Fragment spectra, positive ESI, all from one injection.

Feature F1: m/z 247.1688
55.055:8[C4H7+ loss of C12H16O2] 81.070:19[C6H9+ loss of C10H14O2] 93.070:10[C7H9+ loss of C9H14O2] 95.085:17[C7H11+ loss of C9H12O2] 101.060:11[C5H9O2+ loss of C11H14] 105.070:25[C8H9+ loss of C8H14O2] 107.086:15[C8H11+ loss of C8H12O2] 119.085:33[C9H11+ loss of C7H12O2] 124.087:5 131.086:5[C10H11+ loss of C6H12O2] 133.101:33[C10H13+ loss of C6H10O2] 145.101:15[C11H13+ loss of C5H10O2] 147.117:17[C11H15+ loss of C5H8O2] 159.117:14[C12H15+ loss of C4H8O2] 169.101:17[C13H13+ loss of C3H10O2] 185.133:12[C14H17+ loss of C2H6O2] 187.112:5[C13H15O+ loss of C3H8O] 187.148:59[C14H19+ loss of C2H4O2] 201.164:14[C15H21+ loss of CH2O2] 211.148:26[C16H19+ loss of 2 H2O] 229.159:21[C16H21O+ loss of H2O] 247.169:100[C16H23O2+ precursor]
ID: The ion is C16H23O2+. Elutes at 5.8 min.

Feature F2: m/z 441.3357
95.085:32[C7H11+] 107.085:12[C8H11+] 109.101:11[C8H13+] 119.085:26[C9H11+] 121.101:22[C9H13+] 133.101:11[C10H13+] 145.101:13[C11H13+] 147.117:10[C11H15+] 149.132:10[C11H17+] 159.117:10[C12H15+] 163.148:11[C12H19+] 173.133:12[C13H17+] 175.148:12[C13H19+] 177.164:31[C13H21+] 187.148:54[C14H19+] 189.162:19 201.164:34[C15H21+] 203.179:13[C15H23+] 233.154:100[C15H21O2+] 247.169:12[C16H23O2+ loss of C13H22O] 423.326:14[C29H43O2+ loss of H2O] 441.339:10[C29H45O3+ precursor]
ID: The ion is C29H45O3+. Elutes at 5.8 min.

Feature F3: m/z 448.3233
75.026:100[C3H7S+] 92.053:32[C3H10NS+] 95.086:5[C7H11+] 133.101:5[C10H13+] 149.132:6[C11H17+] 201.163:8[C15H21+] 211.147:6 215.180:8[C16H23+] 241.935:5 321.255:9 339.267:10[C24H35O+ loss of C3H11NOS] 430.313:61[C27H44NOS+ loss of H2O] 431.320:6 434.395:5
ID: Best ion formula, uncertain: C27H46NO2S+. Elutes at 5.9 min.
Ranked candidates for C27H47NO3S [M+H-H2O]+: CSCCNC(=O)CCC(C)C1CCC2C3C(O)CC4CC(O)CCC4(C)C3CCC12C 0.41; CSCCNC(=O)CCC(C)C1CCC2C3CCC4CC(O)CCC4(C)C3CC(O)C12C 0.05; not listed 0.54

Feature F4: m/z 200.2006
57.070:4[C4H9+ loss of C8H17NO] 64.978:3 71.086:2[C5H11+ loss of C7H15NO] 74.060:3[C3H8NO+ loss of C9H18] 74.097:15[C4H12N+ loss of C8H14O] 88.076:18[C4H10NO+ loss of C8H16] 102.091:11[C5H12NO+ loss of C7H14] 116.107:3[C6H14NO+ loss of C6H12] 117.959:4 121.941:2 131.974:3 135.969:3 172.949:3 200.201:100[C12H26NO+ precursor]
ID: C12H26NO+; most likely C12H25NO as [M+H]+. No structure assigned. Likely class: Fatty Acyls. Elutes at 6.0 min.
Ranked candidates for C12H25NO [M+H]+: N,N-diethyloctanamide, CCCCCCCC(=O)N(CC)CC 0.09; Dodecanamide, CCCCCCCCCCCC(N)=O 0.07; not listed 0.84

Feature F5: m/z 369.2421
95.086:2[C7H11+] 97.065:4[C6H9O+] 118.102:2 121.101:2[C9H13+] 123.080:2[C8H11O+] 155.085:2[C12H11+] 157.101:2[C12H13+] 171.117:3[C13H15+ loss of C11H18O3] 173.096:4[C12H13O+ loss of C12H20O2] 180.934:2 183.116:3[C14H15+ loss of C10H18O3] 195.116:10[C15H15+ loss of C9H18O3] 197.132:2[C15H17+ loss of C9H16O3] 209.133:2[C16H17+ loss of C8H16O3] 213.128:2[C15H17O+ loss of C9H16O2] 252.183:2 268.184:3 351.232:8[C24H31O2+ loss of H2O] 369.242:100[C24H33O3+ precursor]
ID: The ion is C24H33O3+. Elutes at 6.0 min.

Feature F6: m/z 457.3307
55.055:14[C4H7+] 81.070:10[C6H9+] 95.086:19[C7H11+] 109.101:20[C8H13+] 119.085:22[C9H11+] 135.117:10[C10H15+] 147.117:8[C11H15+] 149.096:100[C10H13O+] 159.117:8[C12H15+] 161.133:11[C12H17+] 173.132:10[C13H17+] 175.148:19[C13H19+] 177.164:11[C13H21+] 185.132:19[C14H17+] 187.148:31[C14H19+] 189.164:8[C14H21+] 199.148:8[C15H19+] 217.159:20[C15H21O+] 233.153:9[C15H21O2+] 393.310:8 411.325:29[C28H43O2+ loss of CH2O2] 439.322:16[C29H43O3+ loss of H2O]
ID: C29H45O4+; most likely C29H44O4 as [M+H]+. No structure assigned. Elutes at 6.1 min.
Ranked candidates for C29H44O4 [M+H]+: 30-Norhederagenin, C=C1CCC2(C(=O)O)CCC3(C)C(=CCC4C5(C)CCC(O)C(C)(CO)C5CCC43C)C2C1 0.11; CC(C)=CCCC1=C2C(CC3(C)C2CC(O)C2C4(C)CCC(O)C(C)C4CCC23C)OC1=O 0.04; not listed 0.85

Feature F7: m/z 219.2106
55.055:6[C4H7+ loss of C12H20] 57.070:5[C4H9+ loss of C12H18] 67.055:16[C5H7+ loss of C11H20] 69.070:15[C5H9+ loss of C11H18] 79.054:15[C6H7+ loss of C10H20] 81.070:28[C6H9+ loss of C10H18] 82.945:9 93.070:39[C7H9+ loss of C9H18] 95.085:27[C7H11+ loss of C9H16] 97.101:4[C7H13+ loss of C9H14] 107.085:31[C8H11+ loss of C8H16] 109.101:23[C8H13+ loss of C8H14] 121.101:43[C9H13+ loss of C7H14] 123.116:5[C9H15+ loss of C7H12] 135.116:54[C10H15+ loss of C6H12] 137.132:8[C10H17+ loss of C6H10] 149.132:37[C11H17+ loss of C5H10] 160.085:4 163.148:27[C12H19+ loss of C4H8] 177.164:5[C13H21+ loss of C3H6] 193.951:4 219.211:100[C16H27+ precursor]
ID: The ion is C16H27+. Elutes at 6.1 min.

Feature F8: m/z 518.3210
86.096:15[C5H12N+] 104.107:100[C5H14NO+] 146.982:16[C2H5NaO4P+] 154.169:3 245.825:4 313.272:4 459.246:32[C21H41NaO7P+ loss of C3H9N]
ID: LPC 16:0, C24H50NO7P, [M+Na]+ (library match). Elutes at 6.3 min.

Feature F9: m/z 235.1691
50.024:2 57.070:15[C4H9+ loss of C11H14O2] 64.978:2 88.064:3 145.968:2 151.884:3 179.106:23[C11H15O2+ loss of C4H8] 235.169:100[C15H23O2+ precursor]
ID: C15H23O2+; most likely C15H22O2 as [M+H]+. No structure assigned. Elutes at 6.3 min.
Ranked candidates for C15H22O2 [M+H]+: 3,5-Ditert-butyl-4-hydroxybenzaldehyde, CC(C)(C)c1cc(C=O)cc(C(C)(C)C)c1O 0.46; 3,5-Di-tert-butylsalicylaldehyde, CC(C)(C)c1cc(C=O)c(O)c(C(C)(C)C)c1 0.07; not listed 0.47

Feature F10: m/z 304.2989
58.066:6[C3H8N+] 91.054:43[C7H7+] 109.862:5 212.237:26[C14H30N+ loss of C7H8] 214.899:5 304.299:100[C21H38N+ precursor]
ID: [M]+ of C21H38N: Benzododecinium, CCCCCCCCCCCC[N+](C)(C)Cc1ccccc1, or an isomer much like it. Elutes at 6.3 min.
Ranked candidates for C21H38N [M]+: Benzododecinium, CCCCCCCCCCCC[N+](C)(C)Cc1ccccc1 0.95; not listed 0.05

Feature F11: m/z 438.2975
56.050:2 57.070:2 58.065:2 70.065:2 84.081:11[C5H10N+] 84.901:2 95.086:2[C7H11+] 126.167:2 146.007:2 155.011:4[C3H8O5P+] 256.730:2 266.284:100[C18H36N+ loss of C3H9O6P] 267.287:13 284.294:44[C18H38NO+ loss of C3H7O5P] 285.298:3 364.263:4 420.286:16[C21H43NO5P+ loss of H2O] 438.295:17[C21H45NO6P+ precursor]
ID: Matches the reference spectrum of LPE O-16:1: C21H44NO6P, ion [M+H]+. Elutes at 6.4 min.

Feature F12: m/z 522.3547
60.081:3 62.954:2 86.096:22[C5H12N+] 104.107:74[C5H14NO+] 122.073:2 125.000:5[C2H6O4P+] 159.991:3 184.073:100[C5H15NO4P+]
ID: [M+H]+ of LPC 18:1, C26H52NO7P (rule-based lipid annotation). Elutes at 6.4 min.

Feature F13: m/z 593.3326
83.958:1 175.889:2 180.102:55[C10H14NO2+] 181.106:3 262.088:2 273.160:3 301.154:100[C17H21N2O3+] 302.158:12 582.619:2
ID: The ion is C33H45N4O6+. Elutes at 6.6 min.

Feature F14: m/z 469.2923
57.034:4 57.070:2 69.070:6[C5H9+] 71.086:2 81.070:2 83.086:6[C6H11+] 85.101:2 95.085:3 97.101:7[C7H13+] 98.984:43[H4O4P+] 111.116:2 155.010:100[C3H8O5P+] 163.816:2 173.021:14[C3H10O6P+] 181.877:2 229.047:11[C6H14O7P+] 234.821:2 455.363:2
ID: [M+H]+ of LPG O-16:1, C22H45O8P. Elutes at 6.7 min.

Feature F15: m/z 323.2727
81.070:9[C6H9+] 95.085:8[C7H11+] 105.070:4[C8H9+] 107.085:6[C8H11+] 109.101:7[C8H13+] 121.101:5[C9H13+] 133.101:4[C10H13+ loss of C14H22] 135.117:7[C10H15+ loss of C14H20] 145.101:6[C11H13+ loss of C13H22] 147.117:4[C11H15+ loss of C13H20] 159.117:7[C12H15+ loss of C12H20] 161.132:8[C12H17+ loss of C12H18] 173.132:5[C13H17+ loss of C11H18] 175.148:5[C13H19+ loss of C11H16] 187.148:6[C14H19+ loss of C10H16] 199.148:4[C15H19+ loss of C9H16] 201.163:5[C15H21+ loss of C9H14] 213.164:17[C16H21+ loss of C8H14] 215.180:5[C16H23+ loss of C8H12] 227.179:8[C17H23+ loss of C7H12] 267.210:5[C20H27+ loss of C4H8] 323.273:100[C24H35+ precursor]
ID: The ion is C24H35+. Elutes at 6.7 min.

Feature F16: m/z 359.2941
67.055:15[C5H7+] 81.070:57[C6H9+] 83.086:11[C6H11+] 93.070:26[C7H9+] 95.085:66[C7H11+] 107.085:41[C8H11+] 109.101:46[C8H13+] 121.101:59[C9H13+] 123.117:17[C9H15+] 133.101:14[C10H13+] 135.117:87[C10H15+] 147.117:17[C11H15+] 149.132:51[C11H17+] 163.148:32[C12H19+ loss of C12H20O2] 177.127:16[C12H17O+ loss of C12H22O] 177.164:13[C13H21+ loss of C11H18O2] 181.122:16[C11H17O2+ loss of C13H22] 189.164:16[C14H21+ loss of C10H18O2] 195.138:21[C12H19O2+ loss of C12H20] 235.169:12[C15H23O2+ loss of C9H16] 249.183:12 359.294:100[C24H39O2+ precursor]
ID: Lithocholic acid, C24H40O3, [M+H-H2O]+, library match (level 2). SMILES CC(CCC(=O)O)C1CCC2C3CCC4CC(O)CCC4(C)C3CCC12C. Elutes at 6.8 min.

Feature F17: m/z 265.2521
55.055:25[C4H7+] 57.070:25[C4H9+] 67.054:12[C5H7+ loss of C13H26O] 69.070:70[C5H9+ loss of C13H24O] 71.086:23[C5H11+ loss of C13H22O] 81.070:49[C6H9+ loss of C12H24O] 83.085:56[C6H11+ loss of C12H22O] 93.070:23[C7H9+ loss of C11H24O] 95.085:59[C7H11+ loss of C11H22O] 97.101:50[C7H13+ loss of C11H20O] 107.086:22[C8H11+ loss of C10H22O] 109.101:35[C8H13+ loss of C10H20O] 111.117:27[C8H15+ loss of C10H18O] 121.101:38[C9H13+ loss of C9H20O] 123.117:26[C9H15+ loss of C9H18O] 135.117:29[C10H15+ loss of C8H18O] 149.132:25[C11H17+ loss of C7H16O] 151.148:8[C11H19+ loss of C7H14O] 163.148:8[C12H19+ loss of C6H14O] 177.164:6[C13H21+ loss of C5H12O] 247.243:47[C18H31+ loss of H2O] 265.252:100[C18H33O+ precursor]
ID: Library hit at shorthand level: FA 18:1 | C18H34O2 | [M+H-H2O]+. Elutes at 6.8 min.

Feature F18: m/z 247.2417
55.055:4[C4H7+ loss of C14H24] 57.070:6[C4H9+ loss of C14H22] 67.055:14[C5H7+ loss of C13H24] 69.070:13[C5H9+ loss of C13H22] 79.054:15[C6H7+ loss of C12H24] 81.070:27[C6H9+ loss of C12H22] 83.086:6[C6H11+ loss of C12H20] 93.070:39[C7H9+ loss of C11H22] 95.085:38[C7H11+ loss of C11H20] 107.085:27[C8H11+ loss of C10H20] 109.101:26[C8H13+ loss of C10H18] 121.101:45[C9H13+ loss of C9H18] 123.116:4[C9H15+ loss of C9H16] 124.087:4 131.831:3 135.117:41[C10H15+ loss of C8H16] 143.158:3 149.132:40[C11H17+ loss of C7H14] 163.148:21[C12H19+ loss of C6H12] 177.163:11[C13H21+ loss of C5H10] 191.179:13[C14H23+ loss of C4H8] 247.242:100[C18H31+ precursor]
ID: The ion is C18H31+. Elutes at 6.9 min.

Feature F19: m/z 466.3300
58.065:5[C3H8N+] 84.081:9[C5H10N+] 91.959:6 96.996:5 117.003:6 118.105:6 155.010:7[C3H8O5P+] 239.962:7 294.315:100[C20H40N+ loss of C3H9O6P] 295.320:14 312.325:49[C20H42NO+ loss of C3H7O5P] 321.086:7 357.984:6 366.192:8 448.320:23[C23H47NO5P+ loss of H2O] 466.329:13[C23H49NO6P+ precursor]
ID: C23H49NO6P+; most likely C23H48NO6P as [M+H]+. No structure assigned. Elutes at 7.0 min.
Ranked candidates for C23H48NO6P [M+H]+: CCCCCCCCC=CCCCCCCCCNCCOP(=O)(O)OCC(O)CO (in silico) 0.09; not listed 0.91

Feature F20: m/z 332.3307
58.066:21[C3H8N+] 91.054:60[C7H7+] 94.968:4 240.268:20[C16H34N+ loss of C7H8] 241.271:6 332.331:100[C23H42N+ precursor]
ID: The ion is C23H42N+. Elutes at 7.1 min.

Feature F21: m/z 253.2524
55.055:10[C4H7+ loss of C13H26O] 57.070:89[C4H9+ loss of C13H24O] 67.054:25[C5H7+ loss of C12H26O] 69.070:6[C5H9+ loss of C12H24O] 71.086:100[C5H11+ loss of C12H22O] 81.070:51[C6H9+ loss of C11H24O] 83.085:12[C6H11+ loss of C11H22O] 95.085:29[C7H11+ loss of C10H22O] 97.101:9[C7H13+ loss of C10H20O] 109.101:25[C8H13+ loss of C9H20O] 120.912:6 123.117:30[C9H15+ loss of C8H18O] 141.127:71[C9H17O+ loss of C8H16] 253.252:29[C17H33O+ precursor]
ID: The ion is C17H33O+. Likely class: Fatty Acyls. Elutes at 7.2 min.

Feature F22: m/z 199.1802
74.097:100[C4H12N+ loss of C7H11NO] 80.948:6 100.075:35[C5H10NO+ loss of C6H13N] 117.102:6[C5H13N2O+ loss of C6H10] 117.960:31 134.972:9 199.181:25[C11H23N2O+ precursor]
ID: C11H23N2O+; most likely C11H22N2O as [M+H]+. No structure assigned. Elutes at 7.6 min.
Ranked candidates for C11H22N2O [M+H]+: 3-cyclohexyl-1,1-diethylurea, CCN(CC)C(=O)NC1CCCCC1 0.27; not listed 0.73

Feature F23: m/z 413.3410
69.070:5[C5H9+] 80.948:6 105.963:5 121.064:12[C8H9O+] 135.081:7[C9H11O+] 215.143:10[C15H19O+ loss of C13H26O] 229.159:32[C16H21O+ loss of C12H24O] 245.282:6 247.169:31[C16H23O2+ loss of C12H22] 259.169:26[C17H23O2+ loss of C11H22] 337.671:6 366.892:6 395.330:6[C28H43O+ loss of H2O] 413.341:100[C28H45O2+ precursor]
ID: The ion is C28H45O2+. Elutes at 7.8 min.

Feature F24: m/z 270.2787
57.070:22[C4H9+] 71.086:16[C5H11+ loss of C12H25NO] 158.154:27[C9H20NO+ loss of C8H16] 164.153:4 270.279:100[C17H36NO+ precursor]
ID: C17H36NO+; most likely C17H35NO as [M+H]+. No structure assigned. Elutes at 7.8 min.
Ranked candidates for C17H35NO [M+H]+: N,N-bis(2-ethylhexyl)formamide, CCCCC(CC)CN(C=O)CC(CC)CCCC 0.28; N,N-dioctylformamide, CCCCCCCCN(C=O)CCCCCCCC 0.06; N-octylnonanamide, CCCCCCCCNC(=O)CCCCCCCC 0.04; not listed 0.62

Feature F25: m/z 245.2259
57.070:3[C4H9+ loss of C14H20] 67.054:8[C5H7+ loss of C13H22] 69.070:6[C5H9+ loss of C13H20] 81.070:18[C6H9+ loss of C12H20] 91.054:7[C7H7+ loss of C11H22] 93.070:12[C7H9+ loss of C11H20] 95.085:16[C7H11+ loss of C11H18] 105.070:13[C8H9+ loss of C10H20] 107.085:12[C8H11+ loss of C10H18] 109.101:12[C8H13+ loss of C10H16] 119.085:25[C9H11+ loss of C9H18] 121.101:13[C9H13+ loss of C9H16] 123.117:11[C9H15+ loss of C9H14] 133.101:26[C10H13+ loss of C8H16] 135.117:11[C10H15+ loss of C8H14] 147.117:26[C11H15+ loss of C7H14] 149.132:8[C11H17+ loss of C7H12] 161.132:24[C12H17+ loss of C6H12] 163.148:9[C12H19+ loss of C6H10] 175.148:20[C13H19+ loss of C5H10] 189.164:10[C14H21+ loss of C4H8] 245.226:100[C18H29+ precursor]
ID: The ion is C18H29+. Elutes at 7.9 min.

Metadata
Species: Rattus norvegicus
Mass spectrometer: Q Exactive
Preparation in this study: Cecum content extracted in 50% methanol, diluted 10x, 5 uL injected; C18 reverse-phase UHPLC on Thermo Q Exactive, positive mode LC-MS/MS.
Sample: material: cecum; extract: 50% MeOH; setting: site NY; method: C18 reverse phase, positive mode, Q Exactive
Data set: CMI - SEED - Cecum Metabolomics
Repository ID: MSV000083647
